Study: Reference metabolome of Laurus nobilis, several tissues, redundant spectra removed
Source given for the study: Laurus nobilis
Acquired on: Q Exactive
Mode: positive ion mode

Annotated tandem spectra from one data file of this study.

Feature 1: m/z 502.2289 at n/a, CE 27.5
53.039 : 1
68.050 : 2
69.034 : 1
70.066 : 7 <C4H8N+>
79.055 : 3
81.058 : 2
82.066 : 2
83.050 : 1
84.081 : 2
85.029 : 4 <C4H5O2+>
86.097 : 1
91.055 : 6 <C7H7+>
93.071 : 6 <C7H9+>
94.066 : 8 <C6H8N+>
95.050 : 2
96.081 : 36 <C6H10N+>
97.029 : 2
103.055 : 4
109.029 : 1
111.045 : 2
112.076 : 11 <C6H10NO+>
114.092 : 100 <C6H12NO+>
121.065 : 7 <C8H9O+>
123.045 : 1
142.086 : 20 <C7H12NO2+>
147.044 : 1
149.060 : 2
158.082 : 5 <C7H12NO3+>
160.097 : 35 <C7H14NO3+>
166.063 : 5
181.086 : 23 <C10H13O3+>
268.118 : 5 <C13H18NO5+>
286.129 : 8 <C13H20NO6+>
304.139 : 17 <C13H22NO7+>
484.218 : 7 <C23H34NO10+ (loss of H2O)>
502.229 : 88 <C23H36NO11+ precursor>
ID: Tentative composition C23H36NO11+. Confidence 0.86.

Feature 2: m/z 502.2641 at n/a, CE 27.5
57.034 : 7 <C3H5O+>
59.050 : 2
61.029 : 1
69.034 : 27 <C4H5O+>
73.029 : 2
81.034 : 2
81.071 : 2
83.050 : 1
85.029 : 24 <C4H5O2+>
87.045 : 17 <C4H7O2+>
91.055 : 2
93.071 : 2
95.050 : 1
95.086 : 1
97.029 : 26 <C5H5O2+>
105.071 : 2
107.087 : 2
115.039 : 37 <C5H7O3+>
119.086 : 2
127.039 : 4 <C6H7O3+>
131.086 : 33 <C10H11+>
133.050 : 35 <C5H9O4+>
145.050 : 6 <C6H9O4+>
145.102 : 3
150.076 : 5 <C5H12NO4+>
159.117 : 1
163.061 : 2
171.117 : 4 <C13H15+>
173.133 : 100 <C13H17+>
185.132 : 2
189.128 : 1
259.083 : 2
269.154 : 2
277.092 : 2
295.102 : 2
305.176 : 3
ID: Ion C24H40NO10+, likely [M+NH4]+ of C24H36O10; structure open. Confidence 0.98.

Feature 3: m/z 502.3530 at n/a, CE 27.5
55.055 : 9 <C4H7+>
67.055 : 17 <C5H7+>
69.071 : 13 <C5H9+>
71.050 : 10 <C4H7O+>
79.055 : 10 <C6H7+>
81.071 : 33 <C6H9+>
85.066 : 10 <C5H9O+>
91.055 : 26 <C7H7+>
93.070 : 79 <C7H9+>
95.086 : 34 <C7H11+>
101.060 : 7 <C5H9O2+>
105.070 : 52 <C8H9+>
107.086 : 35 <C8H11+>
109.102 : 81 <C8H13+>
111.081 : 19 <C7H11O+>
117.070 : 8 <C9H9+>
119.086 : 54 <C9H11+>
121.102 : 39 <C9H13+>
123.117 : 6 <C9H15+>
125.096 : 12 <C8H13O+>
127.112 : 47 <C8H15O+>
131.086 : 18 <C10H11+>
133.101 : 23 <C10H13+>
135.117 : 7 <C10H15+>
145.101 : 44 <C11H13+>
147.117 : 12 <C11H15+>
159.117 : 60 <C12H15+>
161.133 : 100 <C12H17+>
173.133 : 13 <C13H17+>
175.149 : 10 <C13H19+>
177.164 : 11 <C13H21+>
179.143 : 7 <C12H19O+>
185.133 : 6 <C14H17+>
201.164 : 63 <C15H21+>
219.175 : 92 <C15H23O+>
237.185 : 27 <C15H25O2+>
ID: Composition C30H48NO5+; not identified further. Class: Prenol lipids. Confidence 0.99.

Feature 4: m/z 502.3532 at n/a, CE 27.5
55.055 : 8 <C4H7+>
67.055 : 17 <C5H7+>
69.071 : 11 <C5H9+>
71.050 : 9 <C4H7O+>
79.055 : 8 <C6H7+>
81.071 : 30 <C6H9+>
85.065 : 8 <C5H9O+>
91.055 : 23 <C7H7+>
93.070 : 63 <C7H9+>
95.050 : 5 <C6H7O+>
95.086 : 32 <C7H11+>
97.065 : 6 <C6H9O+>
105.070 : 52 <C8H9+>
107.086 : 29 <C8H11+>
109.102 : 80 <C8H13+>
111.081 : 27 <C7H11O+>
119.086 : 47 <C9H11+>
121.101 : 27 <C9H13+>
125.097 : 10 <C8H13O+>
127.112 : 45 <C8H15O+>
131.086 : 14 <C10H11+>
133.101 : 21 <C10H13+>
139.112 : 6 <C9H15O+>
145.101 : 40 <C11H13+>
147.117 : 15 <C11H15+>
159.117 : 54 <C12H15+>
161.133 : 100 <C12H17+>
163.112 : 5 <C11H15O+>
173.133 : 13 <C13H17+>
175.149 : 12 <C13H19+>
177.164 : 10 <C13H21+>
179.144 : 8 <C12H19O+>
191.180 : 6 <C14H23+>
201.164 : 65 <C15H21+>
219.175 : 82 <C15H23O+>
237.185 : 23 <C15H25O2+>
ID: Ion C30H48NO5+, likely [M+NH4]+ of C30H44O5; structure open. Class: Prenol lipids. Confidence 0.85.

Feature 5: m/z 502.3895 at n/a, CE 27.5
55.055 : 11 <C4H7+>
57.071 : 6 <C4H9+>
67.055 : 5 <C5H7+>
69.071 : 21 <C5H9+>
71.086 : 2
79.055 : 2
81.071 : 9 <C6H9+>
83.086 : 11 <C6H11+>
95.086 : 8 <C7H11+>
97.102 : 6 <C7H13+>
105.070 : 4 <C8H9+>
107.086 : 4
109.102 : 6 <C8H13+>
119.085 : 2
121.101 : 4 <C9H13+>
123.117 : 3
135.081 : 3
137.096 : 9 <C9H13O+>
149.096 : 8 <C10H13O+>
159.117 : 3
161.095 : 2
163.112 : 7 <C11H15O+>
164.084 : 3
165.091 : 100 <C10H13O2+>
171.116 : 3
173.096 : 3
177.091 : 7 <C11H13O2+>
187.111 : 3
189.091 : 3
189.128 : 3
191.108 : 7 <C12H15O2+>
203.107 : 6 <C13H15O2+>
205.123 : 8 <C13H17O2+>
231.137 : 2
427.356 : 14
445.367 : 6
ID: Composition C31H52NO4+; not identified further. Class: Prenol lipids. Confidence 0.98.

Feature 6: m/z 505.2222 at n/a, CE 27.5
91.055 : 24 <C7H7+>
105.070 : 21 <C8H9+>
129.070 : 22 <C10H9+>
131.086 : 21 <C10H11+>
141.070 : 22 <C11H9+>
143.086 : 24 <C11H11+>
145.065 : 18 <C10H9O+>
147.080 : 17 <C10H11O+>
154.078 : 20 <C12H10+•>
155.086 : 33 <C12H11+>
157.101 : 23 <C12H13+>
165.070 : 19 <C13H9+>
166.078 : 18 <C13H10+•>
167.086 : 17 <C13H11+>
169.101 : 36 <C13H13+>
171.081 : 20 <C12H11O+>
173.097 : 18 <C12H13O+>
181.101 : 21 <C14H13+>
182.073 : 19 <C13H10O+•>
183.081 : 36 <C13H11O+>
183.117 : 18 <C14H15+>
185.096 : 67 <C13H13O+>
197.096 : 78 <C14H13O+>
209.096 : 49 <C15H13O+>
211.112 : 31 <C15H15O+>
213.091 : 23 <C14H13O2+>
215.106 : 21 <C14H15O2+>
225.091 : 28 <C15H13O2+>
239.107 : 23 <C16H15O2+>
243.102 : 82 <C15H15O3+>
257.117 : 19 <C16H17O3+>
441.206 : 62 <C29H29O4+ (loss of CH2O2 + H2O)>
459.217 : 25 <C29H31O5+ (loss of CH2O2)>
469.202 : 23 <C30H29O5+ (loss of 2 H2O)>
487.212 : 100 <C30H31O6+ (loss of H2O)>
505.223 : 75 <C30H33O7+ precursor>
ID: Composition C30H33O7+; not identified further. Confidence 1.00.

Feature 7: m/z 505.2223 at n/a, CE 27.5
91.055 : 10 <C7H7+>
105.070 : 10 <C8H9+>
129.070 : 10 <C10H9+>
131.086 : 10 <C10H11+>
141.070 : 10 <C11H9+>
145.065 : 18 <C10H9O+>
154.078 : 10
155.086 : 16 <C12H11+>
159.081 : 14 <C11H11O+>
165.070 : 22 <C13H9+>
166.078 : 18 <C13H10+•>
167.086 : 11 <C13H11+>
169.101 : 11 <C13H13+>
171.081 : 11 <C12H11O+>
179.086 : 11 <C14H11+>
181.101 : 21 <C14H13+>
182.073 : 10 <C13H10O+•>
183.081 : 37 <C13H11O+>
185.096 : 28 <C13H13O+>
187.112 : 10 <C13H15O+>
194.073 : 13 <C14H10O+•>
195.081 : 12 <C14H11O+>
197.096 : 59 <C14H13O+>
209.096 : 100 <C15H13O+>
211.112 : 23 <C15H15O+>
215.107 : 12 <C14H15O2+>
221.096 : 11 <C16H13O+>
237.091 : 33 <C16H13O2+>
239.106 : 11
243.102 : 69 <C15H15O3+>
255.102 : 29 <C16H15O3+>
257.117 : 26 <C16H17O3+>
423.196 : 22 <C29H27O3+ (loss of CH6O4)>
441.206 : 49 <C29H29O4+ (loss of CH2O2 + H2O)>
459.217 : 13 <C29H31O5+ (loss of CH2O2)>
487.212 : 31 <C30H31O6+ (loss of H2O)>
ID: Composition C30H33O7+; not identified further. Confidence 1.00.

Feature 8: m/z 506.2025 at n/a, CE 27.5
53.039 : 1
69.034 : 4
81.034 : 1
85.029 : 7 <C4H5O2+>
91.055 : 21 <C7H7+>
93.070 : 6 <C7H9+>
95.049 : 1
97.029 : 2
103.055 : 4
109.029 : 1
119.049 : 30 <C8H7O+>
121.065 : 24 <C8H9O+>
127.039 : 1
147.044 : 27 <C9H7O2+>
157.040 : 3
164.071 : 1
166.063 : 1
175.039 : 54 <C10H7O3+>
176.152 : 1
179.070 : 2
181.086 : 2
192.042 : 2
207.065 : 100 <C11H11O4+>
208.069 : 1
344.149 : 65 <C19H22NO5+>
ID: Ion C25H32NO10+, likely [M+H]+ of C25H31NO10; structure open. Class: Organooxygen compounds. Confidence 0.95.
Chance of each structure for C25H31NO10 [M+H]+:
  COc1cc(C=CC(=O)NCCc2ccc(OC3OC(CO)C(O)C(O)C3O)cc2)cc(OC)c1O (in silico), p=0.10
  COc1cc(C=CC(=O)NCCc2ccc(O)cc2)cc(OC)c1OC1OC(CO)C(O)C(O)C1O (in silico), p=0.08
  something else, p=0.82
